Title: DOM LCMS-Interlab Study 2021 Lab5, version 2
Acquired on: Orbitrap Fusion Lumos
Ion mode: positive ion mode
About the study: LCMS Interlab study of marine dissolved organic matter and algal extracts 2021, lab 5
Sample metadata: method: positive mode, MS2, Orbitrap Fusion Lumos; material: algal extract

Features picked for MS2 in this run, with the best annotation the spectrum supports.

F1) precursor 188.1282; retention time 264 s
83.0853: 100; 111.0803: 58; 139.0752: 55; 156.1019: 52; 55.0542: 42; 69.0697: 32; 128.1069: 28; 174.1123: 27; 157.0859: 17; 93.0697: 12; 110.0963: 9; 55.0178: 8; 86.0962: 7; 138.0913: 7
The ion is C9H18NO3+. Estimated probability 1.00.
Fragment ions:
m/z 55.0178 C3H3O+ loss of C6H15NO2
m/z 55.0542 C4H7+ loss of C5H11NO3
m/z 69.0697 C5H9+ loss of C4H9NO3
m/z 83.0853 C6H11+ loss of C3H7NO3
m/z 86.0962 C5H12N+ loss of C4H6O3
m/z 93.0697 C7H9+ loss of C2H9NO3
m/z 110.0963 C7H12N+ loss of C2H6O3
m/z 111.0803 C7H11O+ loss of C2H7NO2
m/z 128.1069 C7H14NO+ loss of C2H4O2
m/z 138.0913 C8H12NO+ loss of CH6O2
m/z 139.0752 C8H11O2+ loss of CH7NO
m/z 156.1019 C8H14NO2+ loss of CH4O
m/z 157.0859 C8H13O3+ loss of CH5N
m/z 174.1123 C8H16NO3+ loss of CH2

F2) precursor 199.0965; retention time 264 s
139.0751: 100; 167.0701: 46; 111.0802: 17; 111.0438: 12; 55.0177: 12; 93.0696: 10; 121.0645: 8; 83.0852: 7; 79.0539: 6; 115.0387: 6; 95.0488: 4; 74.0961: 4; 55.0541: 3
Ion C10H15O4+, likely [M+H]+ of C10H14O4; structure open. Estimated probability 0.86.
Fragment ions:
m/z 55.0177 C3H3O+ loss of C7H12O3
m/z 79.0539 C6H7+ loss of C4H8O4
m/z 83.0852 C6H11+ loss of C4H4O4
m/z 93.0696 C7H9+ loss of C3H6O4
m/z 95.0488 C6H7O+ loss of C4H8O3
m/z 111.0438 C6H7O2+ loss of C4H8O2
m/z 111.0802 C7H11O+ loss of C3H4O3
m/z 115.0387 C5H7O3+ loss of C5H8O
m/z 121.0645 C8H9O+ loss of C2H6O3
m/z 139.0751 C8H11O2+ loss of C2H4O2
m/z 167.0701 C9H11O3+ loss of CH4O

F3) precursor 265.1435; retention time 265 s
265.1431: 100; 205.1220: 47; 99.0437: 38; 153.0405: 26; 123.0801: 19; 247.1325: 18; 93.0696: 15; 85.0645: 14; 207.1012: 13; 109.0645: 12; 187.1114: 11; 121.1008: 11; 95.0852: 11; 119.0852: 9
The ion is C15H21O4+. Estimated probability 1.00.
Fragment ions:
m/z 85.0645 C5H9O+ loss of C10H12O3
m/z 93.0696 C7H9+ loss of C8H12O4
m/z 95.0852 C7H11+ loss of C8H10O4
m/z 99.0437 C5H7O2+ loss of C10H14O2
m/z 109.0645 C7H9O+ loss of C8H12O3
m/z 119.0852 C9H11+ loss of C6H10O4
m/z 121.1008 C9H13+ loss of C6H8O4
m/z 123.0801 C8H11O+ loss of C7H10O3
m/z 187.1114 C13H15O+ loss of C2H6O3
m/z 205.1220 C13H17O2+ loss of C2H4O2
m/z 207.1012 C12H15O3+ loss of C3H6O
m/z 247.1325 C15H19O3+ loss of H2O
m/z 265.1431 precursor

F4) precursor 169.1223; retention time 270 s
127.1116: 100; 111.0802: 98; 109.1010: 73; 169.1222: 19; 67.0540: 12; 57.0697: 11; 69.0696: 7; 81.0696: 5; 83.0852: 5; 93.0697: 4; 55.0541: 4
The ion is C10H17O2+. Estimated probability 1.00.
Fragment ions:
m/z 57.0697 C4H9+ loss of C6H8O2
m/z 67.0540 C5H7+ loss of C5H10O2
m/z 69.0696 C5H9+ loss of C5H8O2
m/z 81.0696 C6H9+ loss of C4H8O2
m/z 83.0852 C6H11+ loss of C4H6O2
m/z 93.0697 C7H9+ loss of C3H8O2
m/z 109.1010 C8H13+ loss of C2H4O2
m/z 111.0802 C7H11O+ loss of C3H6O
m/z 127.1116 C8H15O+ loss of C2H2O
m/z 169.1222 precursor

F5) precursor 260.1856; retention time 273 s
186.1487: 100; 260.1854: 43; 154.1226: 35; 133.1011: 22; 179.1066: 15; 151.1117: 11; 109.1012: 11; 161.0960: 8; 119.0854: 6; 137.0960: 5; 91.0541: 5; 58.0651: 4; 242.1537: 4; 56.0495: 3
The ion is C13H26NO4+. Estimated probability 0.99.
Fragment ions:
m/z 58.0651 C3H8N+
m/z 91.0541 C7H7+ loss of C6H19NO4
m/z 109.1012 C8H13+ loss of C5H13NO4
m/z 119.0854 C9H11+ loss of C4H15NO4
m/z 133.1011 C10H13+ loss of C3H13NO4
m/z 137.0960 C9H13O+ loss of C4H13NO3
m/z 151.1117 C10H15O+ loss of C3H11NO3
m/z 154.1226 C9H16NO+ loss of C4H10O3
m/z 161.0960 C11H13O+ loss of C2H13NO3
m/z 179.1066 C11H15O2+ loss of C2H11NO2
m/z 186.1487 C10H20NO2+ loss of C3H6O2
m/z 260.1854 precursor

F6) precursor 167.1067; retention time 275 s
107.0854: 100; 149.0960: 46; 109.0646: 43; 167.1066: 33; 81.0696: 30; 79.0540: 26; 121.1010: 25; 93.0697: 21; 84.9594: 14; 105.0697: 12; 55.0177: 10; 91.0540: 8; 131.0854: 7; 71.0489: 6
The ion is C10H15O2+. May be an in-source fragment. Estimated probability 1.00.
Fragment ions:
m/z 55.0177 C3H3O+ loss of C7H12O
m/z 71.0489 C4H7O+ loss of C6H8O
m/z 79.0540 C6H7+ loss of C4H8O2
m/z 81.0696 C6H9+ loss of C4H6O2
m/z 91.0540 C7H7+ loss of C3H8O2
m/z 93.0697 C7H9+ loss of C3H6O2
m/z 105.0697 C8H9+ loss of C2H6O2
m/z 107.0854 C8H11+ loss of C2H4O2
m/z 109.0646 C7H9O+ loss of C3H6O
m/z 121.1010 C9H13+ loss of CH2O2
m/z 131.0854 C10H11+ loss of 2 H2O
m/z 149.0960 C10H13O+ loss of H2O
m/z 167.1066 precursor

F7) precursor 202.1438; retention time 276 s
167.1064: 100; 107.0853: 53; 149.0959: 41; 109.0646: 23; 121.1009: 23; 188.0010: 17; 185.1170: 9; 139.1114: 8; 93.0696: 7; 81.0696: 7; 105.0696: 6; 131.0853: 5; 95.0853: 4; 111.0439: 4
Ion C10H20NO3+, likely [M+NH4]+ of C10H16O3; structure open. Likely class: Lactones. Estimated probability 0.98.
Structure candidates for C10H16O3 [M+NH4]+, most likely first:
CC(=O)CCCCC1CCC(=O)O1 (in silico) 0.17
CC(=O)CCC1CC(=O)OC1(C)C 0.03
6,6-dimethyl-5-(2-oxopropyl)oxan-2-one, CC(=O)CC1CCC(=O)OC1(C)C 0.03
none of these 0.77
Fragment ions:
m/z 81.0696 C6H9+ loss of C4H11NO3
m/z 93.0696 C7H9+ loss of C3H11NO3
m/z 95.0853 C7H11+ loss of C3H9NO3
m/z 105.0696 C8H9+ loss of C2H11NO3
m/z 107.0853 C8H11+ loss of C2H9NO3
m/z 109.0646 C7H9O+ loss of C3H11NO2
m/z 121.1009 C9H13+ loss of CH7NO3
m/z 131.0853 C10H11+ loss of H9NO3
m/z 139.1114 C9H15O+ loss of CH5NO2
m/z 149.0959 C10H13O+ loss of 2 H2O + NH3
m/z 167.1064 C10H15O2+ loss of H2O + NH3
m/z 185.1170 C10H17O3+ loss of NH3

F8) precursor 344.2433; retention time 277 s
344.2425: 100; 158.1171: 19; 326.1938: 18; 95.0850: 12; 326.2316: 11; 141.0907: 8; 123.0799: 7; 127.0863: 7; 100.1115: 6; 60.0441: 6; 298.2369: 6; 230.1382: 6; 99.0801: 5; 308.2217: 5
The ion is C18H34NO5+. Estimated probability 0.99.
Fragment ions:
m/z 60.0441 C2H6NO+
m/z 95.0850 C7H11+
m/z 99.0801 C6H11O+
m/z 100.1115 C6H14N+
m/z 123.0799 C8H11O+
m/z 141.0907 C8H13O2+
m/z 158.1171 C8H16NO2+ loss of C10H18O3
m/z 230.1382 C11H20NO4+ loss of C7H14O
m/z 298.2369 C17H32NO3+ loss of CH2O2
m/z 308.2217 C18H30NO3+ loss of 2 H2O
m/z 326.2316 C18H32NO4+ loss of H2O
m/z 344.2425 precursor

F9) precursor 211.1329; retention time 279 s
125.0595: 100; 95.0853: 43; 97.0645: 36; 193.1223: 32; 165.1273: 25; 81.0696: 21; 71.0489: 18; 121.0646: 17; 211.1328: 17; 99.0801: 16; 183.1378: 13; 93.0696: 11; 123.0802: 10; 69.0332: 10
The ion is C12H19O3+. Estimated probability 1.00.
Structure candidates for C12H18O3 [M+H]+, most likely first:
Pestatheranone A, CCCC(=O)CCCC1=C(C)C(=O)OC1 0.15
none of these 0.85
Fragment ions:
m/z 69.0332 C4H5O+ loss of C8H14O2
m/z 71.0489 C4H7O+ loss of C8H12O2
m/z 81.0696 C6H9+ loss of C6H10O3
m/z 93.0696 C7H9+ loss of C5H10O3
m/z 95.0853 C7H11+ loss of C5H8O3
m/z 97.0645 C6H9O+ loss of C6H10O2
m/z 99.0801 C6H11O+ loss of C6H8O2
m/z 121.0646 C8H9O+ loss of C4H10O2
m/z 123.0802 C8H11O+ loss of C4H8O2
m/z 125.0595 C7H9O2+ loss of C5H10O
m/z 165.1273 C11H17O+ loss of CH2O2
m/z 183.1378 C11H19O2+ loss of CO
m/z 193.1223 C12H17O2+ loss of H2O
m/z 211.1328 precursor

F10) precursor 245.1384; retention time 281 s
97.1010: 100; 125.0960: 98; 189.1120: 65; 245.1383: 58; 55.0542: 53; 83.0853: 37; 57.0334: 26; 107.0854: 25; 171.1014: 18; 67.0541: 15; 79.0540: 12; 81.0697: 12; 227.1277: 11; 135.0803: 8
The ion is C12H21O5+. Estimated probability 1.00.
Fragment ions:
m/z 55.0542 C4H7+ loss of C8H14O5
m/z 57.0334 C3H5O+ loss of C9H16O4
m/z 67.0541 C5H7+ loss of C7H14O5
m/z 79.0540 C6H7+ loss of C6H14O5
m/z 81.0697 C6H9+ loss of C6H12O5
m/z 83.0853 C6H11+ loss of C6H10O5
m/z 97.1010 C7H13+ loss of C5H8O5
m/z 107.0854 C8H11+ loss of C4H10O5
m/z 125.0960 C8H13O+ loss of C4H8O4
m/z 135.0803 C9H11O+ loss of C3H10O4
m/z 171.1014 C9H15O3+ loss of C3H6O2
m/z 189.1120 C9H17O4+ loss of C3H4O
m/z 227.1277 C12H19O4+ loss of H2O
m/z 245.1383 precursor

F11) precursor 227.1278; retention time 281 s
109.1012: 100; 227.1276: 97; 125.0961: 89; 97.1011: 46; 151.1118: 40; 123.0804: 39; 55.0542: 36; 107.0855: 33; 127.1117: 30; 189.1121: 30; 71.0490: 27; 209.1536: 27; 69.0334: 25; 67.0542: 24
The ion is C12H19O4+. Estimated probability 1.00.
Fragment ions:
m/z 55.0542 C4H7+ loss of C8H12O4
m/z 67.0542 C5H7+ loss of C7H12O4
m/z 69.0334 C4H5O+ loss of C8H14O3
m/z 71.0490 C4H7O+ loss of C8H12O3
m/z 97.1011 C7H13+ loss of C5H6O4
m/z 107.0855 C8H11+ loss of C4H8O4
m/z 109.1012 C8H13+ loss of C4H6O4
m/z 123.0804 C8H11O+ loss of C4H8O3
m/z 125.0961 C8H13O+ loss of C4H6O3
m/z 127.1117 C8H15O+ loss of C4H4O3
m/z 151.1118 C10H15O+ loss of C2H4O3
m/z 189.1121 C9H17O4+ loss of C3H2
m/z 227.1276 precursor

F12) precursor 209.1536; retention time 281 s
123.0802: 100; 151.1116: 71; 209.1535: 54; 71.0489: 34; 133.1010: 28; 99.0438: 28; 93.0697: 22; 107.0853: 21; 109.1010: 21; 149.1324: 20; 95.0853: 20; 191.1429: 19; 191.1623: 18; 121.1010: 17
The ion is C13H21O2+. Estimated probability 1.00.
Fragment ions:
m/z 71.0489 C4H7O+ loss of C9H14O
m/z 93.0697 C7H9+ loss of C6H12O2
m/z 95.0853 C7H11+ loss of C6H10O2
m/z 99.0438 C5H7O2+ loss of C8H14
m/z 107.0853 C8H11+ loss of C5H10O2
m/z 109.1010 C8H13+ loss of C5H8O2
m/z 121.1010 C9H13+ loss of C4H8O2
m/z 123.0802 C8H11O+ loss of C5H10O
m/z 133.1010 C10H13+ loss of C3H8O2
m/z 149.1324 C11H17+ loss of C2H4O2
m/z 151.1116 C10H15O+ loss of C3H6O
m/z 191.1429 C13H19O+ loss of H2O
m/z 209.1535 precursor
